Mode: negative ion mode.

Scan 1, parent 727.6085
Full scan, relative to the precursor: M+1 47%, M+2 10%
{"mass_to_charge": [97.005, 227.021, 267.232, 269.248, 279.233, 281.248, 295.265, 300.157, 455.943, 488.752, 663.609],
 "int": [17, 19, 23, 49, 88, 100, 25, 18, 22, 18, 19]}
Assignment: Assigned ions: 295.265 C19H35O2-, 281.248 C18H33O2-, 279.233 C18H31O2-, 269.248 C17H33O2-, 267.232 C17H31O2-. Precursor ion composition C43H83O8-; no structure assigned. RT 978 s. Energy setting: 30.

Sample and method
Species: Caenorhabditis elegans
MS platform: Thermo Orbitrap ID-X Tribrid
This injection: genotype: osm-8(dr170) ptr-23(dr180) double mutant; method: negative mode lipidomics, C18; time: day 1 adult; medium: NGM plates with OP50, 51 mM NaCl; material: whole worms (day 1 adults); sample source: C.Elegans tissue
Study: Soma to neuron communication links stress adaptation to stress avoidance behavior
